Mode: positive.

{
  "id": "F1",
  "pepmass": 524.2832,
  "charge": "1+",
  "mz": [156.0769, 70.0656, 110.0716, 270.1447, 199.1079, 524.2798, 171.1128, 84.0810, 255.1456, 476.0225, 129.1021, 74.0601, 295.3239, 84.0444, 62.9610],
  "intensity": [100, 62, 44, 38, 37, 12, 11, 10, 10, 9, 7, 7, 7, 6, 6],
  "annotation": ["C6H10N3O2+", "C4H8N+", "C5H8N3+", "C12H20N3O4+", "C9H15N2O3+", "C23H38N7O7+ precursor", "C8H15N2O2+", "C5H10N+", "C11H19N4O3+", "", "C6H13N2O+", "C3H8NO+", "", "C4H6NO+", ""]
}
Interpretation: C23H38N7O7+; most likely C23H37N7O7 as [M+H]+. No structure assigned. Class: Polypeptides. Confidence 0.92. RT 2.4 min.
Structure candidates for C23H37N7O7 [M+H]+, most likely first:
- CC(NC(=O)C1CCCN1C(=O)C(N)C(C)O)C(=O)NC(C(=O)NC(Cc1cnc[nH]1)C(=O)O)C(C)C (in silico) (0.18)
- not listed (0.82)

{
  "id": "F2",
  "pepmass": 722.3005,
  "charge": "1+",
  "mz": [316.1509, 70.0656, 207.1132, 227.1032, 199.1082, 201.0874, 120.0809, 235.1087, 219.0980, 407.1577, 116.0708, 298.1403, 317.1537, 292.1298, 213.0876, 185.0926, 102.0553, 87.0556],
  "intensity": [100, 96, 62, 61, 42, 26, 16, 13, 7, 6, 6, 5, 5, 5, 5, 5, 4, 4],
  "annotation": ["", "C4H8N+", "C11H15N2O2+", "C10H15N2O4+", "C9H15N2O3+", "C8H13N2O4+", "C8H10N+", "C12H15N2O3+", "C8H15N2O5+", "C18H23N4O7+", "C5H10NO2+", "C13H20N3O5+", "", "", "C9H13N2O4+", "C8H13N2O3+", "C4H8NO2+", "C3H7N2O+"]
}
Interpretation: C31H44N7O13+; most likely C31H43N7O13 as [M+H]+. No structure assigned. Class: Polypeptides. Confidence 0.93. RT 2.4 min.
Structure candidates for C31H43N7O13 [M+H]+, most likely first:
- CC(NC(=O)C(CCC(=O)O)NC(=O)C1CCCN1C(=O)C(CC(=O)O)NC(=O)CNC(=O)C(Cc1ccccc1)NC(=O)C(N)CO)C(=O)O (in silico) (0.17)
- not listed (0.83)

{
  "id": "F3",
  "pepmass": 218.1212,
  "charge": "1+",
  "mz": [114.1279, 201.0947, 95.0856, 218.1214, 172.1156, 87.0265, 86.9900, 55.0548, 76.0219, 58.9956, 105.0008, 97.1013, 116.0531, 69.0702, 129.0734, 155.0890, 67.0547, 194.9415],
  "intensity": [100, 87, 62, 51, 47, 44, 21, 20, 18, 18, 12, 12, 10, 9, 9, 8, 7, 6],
  "annotation": ["C7H16N+ (loss of C3H4O2S)", "C10H17O2S+ (loss of NH3)", "C7H11+ (loss of C3H9NO2S)", "C10H20NO2S+ precursor", "C9H18NS+ (loss of CH2O2)", "C4H7S+ (loss of C6H13NO2)", "C3H3OS+ (loss of C7H17NO)", "C4H7+ (loss of C6H13NO2S)", "C2H6NS+ (loss of C8H14O2)", "C2H3S+ (loss of C8H17NO2)", "C3H5O2S+ (loss of C7H15N)", "C7H13+ (loss of C3H7NO2S)", "C5H10NS+ (loss of C5H10O2)", "C5H9+ (loss of C5H11NO2S)", "C7H13S+ (loss of C3H7NO2)", "C9H15S+ (loss of CH5NO2)", "C5H7+ (loss of C5H13NO2S)", ""]
}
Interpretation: C10H20NO2S+; most likely C10H19NO2S as [M+H]+. No structure assigned. Class: Carboxylic acids and derivatives. Confidence 1.00. RT 3.4 min.
Structure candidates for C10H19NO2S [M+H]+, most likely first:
- 2-hexyl-1,3-thiazolidine-4-carboxylic acid, CCCCCCC1NC(C(=O)O)CS1 (0.38)
- not listed (0.62)

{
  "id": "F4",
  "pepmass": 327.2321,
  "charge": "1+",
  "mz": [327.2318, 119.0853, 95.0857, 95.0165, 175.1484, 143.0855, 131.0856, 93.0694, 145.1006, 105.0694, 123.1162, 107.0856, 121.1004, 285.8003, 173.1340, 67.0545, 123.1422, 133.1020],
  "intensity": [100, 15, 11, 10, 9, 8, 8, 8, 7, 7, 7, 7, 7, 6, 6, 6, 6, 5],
  "annotation": ["C22H31O2+ precursor", "C9H11+", "C7H11+", "", "C13H19+ (loss of C9H12O2)", "C11H11+ (loss of C11H20O2)", "C10H11+ (loss of C12H20O2)", "C7H9+", "C11H13+ (loss of C11H18O2)", "C8H9+", "C9H15+", "C8H11+", "C9H13+", "", "", "C5H7+", "", "C10H13+ (loss of C12H18O2)"]
}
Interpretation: The ion is C22H31O2+. Confidence 0.98. RT 6.4 min.
Structure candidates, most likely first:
- CC(C=CC1=C(C)C2CCC2CC1(C)C)=CC=CC(C)=CC(=O)O as [M+H]+ (0.11)
- CCOC(=O)C=C(C)C=CC=C(C)C=CC1=C(C)CC=CC1(C)C as [M+H]+ (0.10)
- CC(C=CC1=C(C)CCCC1(C)C)=CC=CC(C)=CCOC(=O)CO as [M+H-H2O]+ (0.08)
- CC(=O)OCC=C(C)C=CC=C(C)C#CC1=C(C)CCCC1(C)C as [M+H]+ (0.06)
- not listed (0.65)

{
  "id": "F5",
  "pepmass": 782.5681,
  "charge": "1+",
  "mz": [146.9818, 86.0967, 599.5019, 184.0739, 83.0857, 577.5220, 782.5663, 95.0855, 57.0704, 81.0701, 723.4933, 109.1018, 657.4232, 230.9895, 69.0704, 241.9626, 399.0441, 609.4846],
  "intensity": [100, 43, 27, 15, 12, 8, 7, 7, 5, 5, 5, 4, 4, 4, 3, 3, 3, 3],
  "annotation": ["C2H5NaO4P+", "C5H12N+", "", "", "C6H11+", "", "C42H82NNaO8P+ precursor", "C7H11+", "C4H9+", "C6H9+", "C39H73NaO8P+ (loss of C3H9N)", "C8H13+", "", "", "", "", "", ""]
}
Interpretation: [M+Na]+ of PC 34:1, C42H82NO8P. Confidence 0.91. RT 8.1 min.

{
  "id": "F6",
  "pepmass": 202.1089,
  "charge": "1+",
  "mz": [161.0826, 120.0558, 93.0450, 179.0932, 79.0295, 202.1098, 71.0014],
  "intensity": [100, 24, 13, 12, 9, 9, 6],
  "annotation": ["C8H9N4+ (loss of C2H3N)", "C6H6N3+ (loss of C4H6N2)", "C5H5N2+ (loss of C5H7N3)", "", "C4H3N2+ (loss of C6H9N3)", "C10H12N5+ precursor", ""]
}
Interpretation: The ion is C10H12N5+. Confidence 1.00. RT 11.6 min.

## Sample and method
Sample origin: Mus musculus
MS platform: Q Exactive
Sample: method: reverse phase C18, positive ESI, Q Exactive; extract: methanol-water (1:1); material: ileum
Study: ABX 3D Mouse Plates 1-16
Accession: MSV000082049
